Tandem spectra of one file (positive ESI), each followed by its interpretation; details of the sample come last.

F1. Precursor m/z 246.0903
Medium, 15-50% | 111.128	128.036	142.061 [C5H8N3O2+]	143.027 [C5H7N2OS+]	169.007 [C6H5N2O2S+ (C3H11NO lost)]
Strong, above 50% of base peak | 60.081 [C3H10N+]	82.029 [C4H4NO+]	187.018 [C6H7N2O3S+ (C3H9N lost)]	246.091 [C9H16N3O3S+ precursor]
Ion formula C9H16N3O3S+; adduct and structure open. Class: Carboxylic acids and derivatives. Retention time: 279 s. Collision energy 50.
Chance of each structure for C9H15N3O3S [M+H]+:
  0.08 C[N+](C)(C)C(CC1NC(=S)NC1=O)C(=O)[O-] (in silico)
  0.06 C[N+](C)(C)C(C(=O)[O-])C(O)c1c[nH]c(=S)[nH]1
  0.86 not listed

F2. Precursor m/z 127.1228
Medium, 15-50% | 44.995	58.065 [C3H8N+ (C4H7N lost)]	127.123 [C7H15N2+ precursor]
Strong, above 50% of base peak | 84.081 [C5H10N+ (C2H5N lost)]
Ion C7H15N2+, likely [M+H]+ of C7H14N2; structure open. Retention time: 280 s. Collision energy 50.

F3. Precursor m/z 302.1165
Medium, 15-50% | 85.038	112.022 [C5H6NS+]	125.016 [C5H5N2S+]	188.220	258.127 [C11H20N3O2S+ (CO2 lost)]
Strong, above 50% of base peak | 139.032 [C6H7N2S+]	167.027 [C7H7N2OS+]	199.053 [C8H11N2O2S+]
Ion C12H20N3O4S+, likely [M+H]+ of C12H19N3O4S; structure open. Class: Carboxylic acids and derivatives. Retention time: 282 s. Collision energy 50.
Chance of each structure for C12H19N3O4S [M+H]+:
  0.20 COC(=O)CSc1ncc(CC(C(=O)[O-])[N+](C)(C)C)[nH]1 (in silico)
  0.80 not listed

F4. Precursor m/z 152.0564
Weak, below 15% | 109.051 [C4H5N4+ (HNCO lost)]	128.045	134.046 [C5H4N5+ (H2O lost)]
Medium, 15-50% | 110.035 [C4H4N3O+ (CH2N2 lost)]	135.030 [C5H3N4O+ (NH3 lost)]
Strong, above 50% of base peak | 152.057 [C5H6N5O+ precursor]
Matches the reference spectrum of guanine. Formula C5H5N5O, ion [M+H]+, structure c1(O)nc(N)nc2nc[nH]c12. Belongs to Imidazopyrimidines. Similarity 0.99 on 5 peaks. Retention time: 291 s. Collision energy 50.

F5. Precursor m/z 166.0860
Weak, below 15% | 103.054 [C8H7+ (CH5NO2 lost)]
Strong, above 50% of base peak | 120.081 [C8H10N+ (CH2O2 lost)]
Putatively Phenylalanine (C9H11NO2, [M+H]+): NC(Cc1ccccc1)C(=O)O. Belongs to Carboxylic acids and derivatives. Retention time: 292 s. Collision energy 50.

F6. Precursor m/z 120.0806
Weak, below 15% | 77.038 [C6H5+ (C2H5N lost)]	91.054 [C7H7+ (CH3N lost)]	93.070 [C7H9+ (HCN lost)]
Medium, 15-50% | 103.054 [C8H7+ (NH3 lost)]
Strong, above 50% of base peak | 120.081 [C8H10N+ precursor]
Ion formula C8H10N+; adduct and structure open. Possibly formed in the source. Retention time: 294 s. Collision energy 50.

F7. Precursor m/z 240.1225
Medium, 15-50% | 109.029 [C6H5O2+]	204.231	240.125 [C12H18NO4+ precursor]
Strong, above 50% of base peak | 58.065 [C3H8N+]	59.073
Ion formula C12H18NO4+; adduct and structure open. Retention time: 296 s. Collision energy 50.

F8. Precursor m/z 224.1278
Weak, below 15% | 91.054 [C7H7+]
Medium, 15-50% | 95.049 [C6H7O+]	119.049 [C8H7O+]	147.044 [C9H7O2+ (C3H11NO lost)]	224.128 [C12H18NO3+ precursor]
Strong, above 50% of base peak | 60.081 [C3H10N+]	123.044 [C7H7O2+]	165.054 [C9H9O3+ (C3H9N lost)]
Ion formula C12H18NO3+; adduct and structure open. Class: Carboxylic acids and derivatives. Retention time: 297 s. Collision energy 50.

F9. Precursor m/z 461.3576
Medium, 15-50% | 143.063	383.789
Strong, above 50% of base peak | 86.096 [C5H12N+]	132.102 [C6H14NO2+]
Ion formula C24H49N2O6+; adduct and structure open. Class: Carboxylic acids and derivatives. Retention time: 297 s. Collision energy 50.

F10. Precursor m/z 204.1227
Weak, below 15% | 60.081 [C3H10N+]	145.049 [C6H9O4+ (C3H9N lost)]
Medium, 15-50% | 204.123 [C9H18NO4+ precursor]
Strong, above 50% of base peak | 85.028 [C4H5O2+]
Ion formula C9H18NO4+; adduct and structure open. Class: Carboxylic acids and derivatives. Retention time: 299 s. Collision energy 50.

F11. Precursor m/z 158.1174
Weak, below 15% | 58.065 [C3H8N+]	98.097 [C6H12N+ (C2H4O2 lost)]	102.090 [C5H12NO+ (C3H4O lost)]	140.107 [C8H14NO+ (H2O lost)]
Strong, above 50% of base peak | 158.118 [C8H16NO2+ precursor]
Ion formula C8H16NO2+; adduct and structure open. Retention time: 300 s. Collision energy 50.

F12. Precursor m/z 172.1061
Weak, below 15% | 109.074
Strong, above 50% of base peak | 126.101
Unassigned. Retention time: 304 s. Collision energy 50.

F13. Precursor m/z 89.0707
Weak, below 15% | 40.949	44.964
Strong, above 50% of base peak | 72.044 [C3H6NO+ (NH3 lost)]	89.071 [C3H9N2O+ precursor]
Ion formula C3H9N2O+; adduct and structure open. Possibly formed in the source. Retention time: 306 s. Collision energy 50.

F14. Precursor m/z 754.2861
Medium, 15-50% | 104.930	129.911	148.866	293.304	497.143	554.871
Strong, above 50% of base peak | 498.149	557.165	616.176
Unknown. Retention time: 306 s. Collision energy 50.

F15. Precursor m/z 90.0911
Weak, below 15% | 54.918
Medium, 15-50% | 55.054 [C4H7+ (H2O + NH3 lost)]	72.081 [C4H10N+ (H2O lost)]	73.065 [C4H9O+ (NH3 lost)]	90.091 [C4H12NO+ precursor]
Strong, above 50% of base peak | 44.049 [C2H6N+ (C2H6O lost)]
Ion C4H12NO+, likely [M+H]+ of C4H11NO; structure open. Retention time: 308 s. Collision energy 50.
Chance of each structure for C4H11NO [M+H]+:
  0.23 Dimethylethanolamine, CN(C)CCO
  0.17 2-ethoxyethanamine, CCOCCN
  0.05 3-aminobutan-1-ol, CC(N)CCO
  0.03 2-(ethylamino)ethanol, CCNCCO
  0.03 3-(methylamino)propan-1-ol, CNCCCO
  0.49 not listed

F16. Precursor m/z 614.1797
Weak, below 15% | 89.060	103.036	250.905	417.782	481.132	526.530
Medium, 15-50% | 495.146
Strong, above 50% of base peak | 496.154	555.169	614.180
Unassigned. Retention time: 311 s. Collision energy 50.

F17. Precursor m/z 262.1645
Weak, below 15% | 59.049 [C3H7O+]	60.081 [C3H10N+]	145.049 [C6H9O4+]
Medium, 15-50% | 262.165 [C12H24NO5+ precursor]
Strong, above 50% of base peak | 85.028 [C4H5O2+]
acylcarnitine; CAR 5:0;O; C12H23NO5; [M+H]+. Retention time: 315 s. Collision energy 50.

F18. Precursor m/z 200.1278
Weak, below 15% | 67.054 [C5H7+]	70.065 [C4H8N+]	88.076 [C4H10NO+]	95.049 [C6H7O+]	113.060 [C6H9O2+ (C4H9NO lost)]	120.906
Medium, 15-50% | 182.118 [C10H16NO2+ (H2O lost)]
Strong, above 50% of base peak | 200.128 [C10H18NO3+ precursor]
Ion C10H18NO3+, likely [M+H]+ of C10H17NO3; structure open. Retention time: 317 s. Collision energy 50.
Chance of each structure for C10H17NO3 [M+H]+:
  0.22 2-(3-hydroxypyrrolidin-1-yl)cyclopentane-1-carboxylic acid, O=C(O)C1CCCC1N1CCC(O)C1
  0.07 2-morpholin-4-ylcyclopentane-1-carboxylic acid, O=C(O)C1CCCC1N1CCOCC1
  0.71 not listed

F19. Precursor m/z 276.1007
Weak, below 15% | 59.073	75.917	97.040 [C4H5N2O+]	100.973	180.952	202.100 [C8H16N3OS+ (C2H2O3 lost)]	276.104 [C10H18N3O4S+ precursor]
Medium, 15-50% | 58.065 [C3H8N+]	60.081 [C3H10N+]
Strong, above 50% of base peak | 141.012 [C5H5N2OS+]	200.085 [C8H14N3OS+ (C2H4O3 lost)]
Best formula C10H17N3O4S as [M+H]+; not identified further. Retention time: 340 s. Collision energy 50.

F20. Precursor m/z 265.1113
Weak, below 15% | 81.045 [C4H5N2+]
Medium, 15-50% | 144.048 [C6H10NOS+]
Strong, above 50% of base peak | 122.071 [C6H8N3+]
Ion formula C12H17N4OS+; adduct and structure open. Class: Diazines. Retention time: 340 s. Collision energy 50.

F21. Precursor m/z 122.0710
Weak, below 15% | 54.034 [C3H4N+ (C3H4N2 lost)]	75.092	80.050 [C5H6N+ (CH2N2 lost)]
Medium, 15-50% | 42.034 [C2H4N+ (C4H4N2 lost)]
Strong, above 50% of base peak | 81.045 [C4H5N2+ (C2H3N lost)]	122.071 [C6H8N3+ precursor]
Ion formula C6H8N3+; adduct and structure open. Retention time: 342 s. Collision energy 50.

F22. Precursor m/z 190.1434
Medium, 15-50% | 57.070 [C4H9+]
Strong, above 50% of base peak | 43.018 [C2H3O+]	60.081 [C3H10N+]	131.070 [C6H11O3+ (C3H9N lost)]	190.144 [C9H20NO3+ precursor]
Ion C9H20NO3+, likely [M+H]+ of C9H19NO3; structure open. Retention time: 344 s. Collision energy 50.

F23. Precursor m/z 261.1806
Weak, below 15% | 97.117	168.024
Medium, 15-50% | 118.086 [C5H12NO2+]
Strong, above 50% of base peak | 144.102 [C7H14NO2+]
Ion formula C12H25N2O4+; adduct and structure open. Class: Carboxylic acids and derivatives. Retention time: 349 s. Collision energy 50.

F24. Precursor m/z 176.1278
Weak, below 15% | 43.018 [C2H3O+]	57.034 [C3H5O+]	75.044 [C3H7O2+]
Medium, 15-50% | 71.049 [C4H7O+]	117.054 [C5H9O3+ (C3H9N lost)]	118.086 [C5H12NO2+ (C3H6O lost)]
Strong, above 50% of base peak | 60.081 [C3H10N+]	85.028 [C4H5O2+ (C4H13NO lost)]	176.128 [C8H18NO3+ precursor]
Ion formula C8H18NO3+; adduct and structure open. Retention time: 350 s. Collision energy 50.

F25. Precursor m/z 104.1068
Weak, below 15% | 41.009	57.078	58.065 [C3H8N+ (C2H6O lost)]	59.056
Medium, 15-50% | 60.081 [C3H10N+ (C2H4O lost)]
Strong, above 50% of base peak | 104.107 [C5H14NO+ precursor]
Ion formula C5H14NO+; adduct and structure open. Class: Organonitrogen compounds. Retention time: 350 s. Collision energy 50.

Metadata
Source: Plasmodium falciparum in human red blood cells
MS platform: Thermo Orbitrap Exploris 240
This injection: health: infected; material: red blood cells; strain: PfD7-GFP; dose: 41 µM; time: 8 h; chromatography: HILIC; Atlantis Premier BEH Z-HILIC (100 x 2.1mm, 1.7um)
Title: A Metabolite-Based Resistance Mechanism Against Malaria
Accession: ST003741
